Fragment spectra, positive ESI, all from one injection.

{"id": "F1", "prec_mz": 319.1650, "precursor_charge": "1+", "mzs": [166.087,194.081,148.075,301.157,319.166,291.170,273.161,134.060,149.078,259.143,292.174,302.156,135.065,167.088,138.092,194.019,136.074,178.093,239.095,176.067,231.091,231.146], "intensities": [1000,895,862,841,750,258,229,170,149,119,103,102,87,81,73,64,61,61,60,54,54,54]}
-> C17H23N2O4+; most likely C17H22N2O4 as [M+H]+. No structure assigned. (p = 0.93). Elutes at 192 s.
Annotated peaks: 134.060 C8H8NO+; 135.065 C5H11O4+; 138.092 C8H12NO+; 148.075 C9H10NO+; 166.087 C9H12NO2+; 194.081 C10H12NO3+; 231.091 C16H11N2+; 259.143 C15H19N2O2+; 273.161 C16H21N2O2+; 291.170 C16H23N2O3+; 301.157 C17H21N2O3+; 319.166 C17H23N2O4+ (precursor)

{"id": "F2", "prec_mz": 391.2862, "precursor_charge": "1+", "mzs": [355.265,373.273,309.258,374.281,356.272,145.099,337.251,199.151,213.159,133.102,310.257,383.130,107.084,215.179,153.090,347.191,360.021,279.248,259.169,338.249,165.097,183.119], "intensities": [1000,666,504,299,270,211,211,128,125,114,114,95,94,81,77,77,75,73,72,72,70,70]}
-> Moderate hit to 12-Ketolithocholic acid, CC(CCC(=O)O)C1CCC2C3CCC4CC(O)CCC4(C)C3CC(=O)C12C; C24H38O4 as [M+H]+. The formula is firmer than the structure. Belongs to Lipids and lipid-like molecules / Steroids and steroid derivatives. Elutes at 297 s.
Annotated peaks: 215.179 C16H23+; 259.169 C17H23O2+; 309.258 C23H33+; 337.251 C24H33O+; 355.265 C24H35O2+; 373.273 C24H37O3+

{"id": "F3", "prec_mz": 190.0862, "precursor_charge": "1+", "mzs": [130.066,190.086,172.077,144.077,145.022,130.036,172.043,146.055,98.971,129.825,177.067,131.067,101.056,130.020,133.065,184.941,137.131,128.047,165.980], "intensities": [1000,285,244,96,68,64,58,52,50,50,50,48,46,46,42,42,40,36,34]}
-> C11H12NO2+; most likely C11H11NO2 as [M+H]+. No structure assigned. (p = 0.93). Elutes at 200 s.
Annotated peaks: 130.066 C9H8N+; 133.065 C9H9O+; 172.077 C11H10NO+; 190.086 C11H12NO2+ (precursor)
Possible structures for C11H11NO2 [M+H]+ (probability): Indole-3-propionic acid, O=C(O)CCc1c[nH]c2ccccc12 0.39; other 0.61

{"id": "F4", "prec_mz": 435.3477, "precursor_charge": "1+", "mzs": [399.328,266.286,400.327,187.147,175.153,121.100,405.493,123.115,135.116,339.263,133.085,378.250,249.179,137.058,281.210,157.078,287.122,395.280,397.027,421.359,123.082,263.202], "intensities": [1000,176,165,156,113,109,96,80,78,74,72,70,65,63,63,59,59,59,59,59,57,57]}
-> Ion formula C27H47O4+; adduct and structure open. Likely class: Steroids and steroid derivatives. (p = 0.92). Elutes at 407 s.
Annotated peaks: 121.100 C9H13+; 135.116 C10H15+; 187.147 C14H19+; 263.202 C17H27O2+; 281.210 C17H29O3+; 399.328 C27H43O2+
Possible structures for C27H46O4 [M+H]+ (probability): 3beta,7beta-Dihydroxy-5beta-cholestan-26-oic acid, CC(CCCC(C)C1CCC2C3C(O)CC4CC(O)CCC4(C)C3CCC12C)C(=O)O 0.19; CCCC1(O)CC2CC(O)CCC2(C)C2CCC3(C)C(C(C)CCC(=O)O)CCC3C21 0.07; Bile acid, CCC1C(O)C2C3CCC(C(C)CC(C)C(=O)O)C3(C)CCC2C2(C)CCC(O)CC12 0.04; other 0.70

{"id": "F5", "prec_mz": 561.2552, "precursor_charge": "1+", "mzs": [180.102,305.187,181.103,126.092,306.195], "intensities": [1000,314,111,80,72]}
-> Formula C33H34F2N2O4 ([M+H]+), rings plus double bonds: 17. No structure assigned. Elutes at 225 s.
Annotated peaks: 126.092 C7H12NO+

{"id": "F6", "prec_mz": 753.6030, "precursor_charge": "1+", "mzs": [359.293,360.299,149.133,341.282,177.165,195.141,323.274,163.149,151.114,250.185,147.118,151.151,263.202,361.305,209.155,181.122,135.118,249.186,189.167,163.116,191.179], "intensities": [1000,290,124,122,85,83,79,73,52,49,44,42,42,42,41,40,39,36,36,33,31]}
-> Ion formula C48H81O6+; adduct and structure open. Likely class: Steroids and steroid derivatives. (p = 1.00). Elutes at 367 s.
Annotated peaks: 149.133 C11H17+; 163.149 C12H19+; 177.165 C13H21+; 209.155 C13H21O2+; 263.202 C17H27O2+; 323.274 C24H35+; 341.282 C24H37O+; 359.293 C24H39O2+

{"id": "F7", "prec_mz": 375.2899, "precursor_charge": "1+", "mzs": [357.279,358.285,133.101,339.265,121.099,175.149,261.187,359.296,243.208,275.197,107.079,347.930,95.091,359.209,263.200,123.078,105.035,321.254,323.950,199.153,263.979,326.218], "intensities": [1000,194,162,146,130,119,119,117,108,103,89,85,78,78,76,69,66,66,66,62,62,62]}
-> Ion formula C24H39O3+; adduct and structure open. Likely class: Steroids and steroid derivatives. (p = 1.00). Elutes at 294 s.
Annotated peaks: 133.101 C10H13+; 175.149 C13H19+; 261.187 C17H25O2+; 263.200 C17H27O2+; 357.279 C24H37O2+

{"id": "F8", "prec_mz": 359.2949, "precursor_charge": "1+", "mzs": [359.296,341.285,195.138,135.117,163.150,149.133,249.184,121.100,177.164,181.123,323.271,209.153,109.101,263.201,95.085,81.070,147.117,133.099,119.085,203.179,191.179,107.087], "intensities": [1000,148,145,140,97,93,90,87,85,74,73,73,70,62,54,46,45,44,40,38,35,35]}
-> Ion formula C24H39O2+; adduct and structure open. Likely class: Steroids and steroid derivatives. (p = 1.00). Elutes at 368 s.
Annotated peaks: 81.070 C6H9+; 95.085 C7H11+; 107.087 C8H11+; 109.101 C8H13+; 119.085 C9H11+; 121.100 C9H13+; 135.117 C10H15+; 147.117 C11H15+; 149.133 C11H17+; 177.164 C13H21+; 181.123 C11H17O2+; 191.179 C14H23+; 195.138 C12H19O2+; 203.179 C15H23+; 209.153 C13H21O2+; 249.184 C16H25O2+; 263.201 C17H27O2+; 341.285 C24H37O+; 359.296 C24H39O2+ (precursor)

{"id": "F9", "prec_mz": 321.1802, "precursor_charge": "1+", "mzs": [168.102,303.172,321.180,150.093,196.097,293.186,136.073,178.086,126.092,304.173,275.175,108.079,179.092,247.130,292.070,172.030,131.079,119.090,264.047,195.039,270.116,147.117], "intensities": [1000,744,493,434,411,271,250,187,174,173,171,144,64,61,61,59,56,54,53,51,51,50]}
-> C17H25N2O4+; most likely C17H24N2O4 as [M+H]+. No structure assigned. (p = 0.87). Elutes at 201 s.
Annotated peaks: 126.092 C7H12NO+; 147.117 C11H15+; 150.093 C9H12NO+; 168.102 C9H14NO2+; 178.086 C10H12NO2+; 195.039 C8H7N2O4+; 196.097 C10H14NO3+; 275.175 C16H23N2O2+; 293.186 C16H25N2O3+; 303.172 C17H23N2O3+; 321.180 C17H25N2O4+ (precursor)

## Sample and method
Sample origin: Homo sapiens
Instrument: impact
Preparation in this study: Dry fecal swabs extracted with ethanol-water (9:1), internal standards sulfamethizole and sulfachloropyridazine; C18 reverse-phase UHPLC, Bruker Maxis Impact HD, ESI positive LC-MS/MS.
Sample metadata: time: day 24; material: feces; extract: ethanol-water (9:1); clinical group: healthy; method: C18 reverse phase, ESI positive, Maxis Impact HD
Dataset: Malawi Legume Study
Tags: Stool, metabolomics
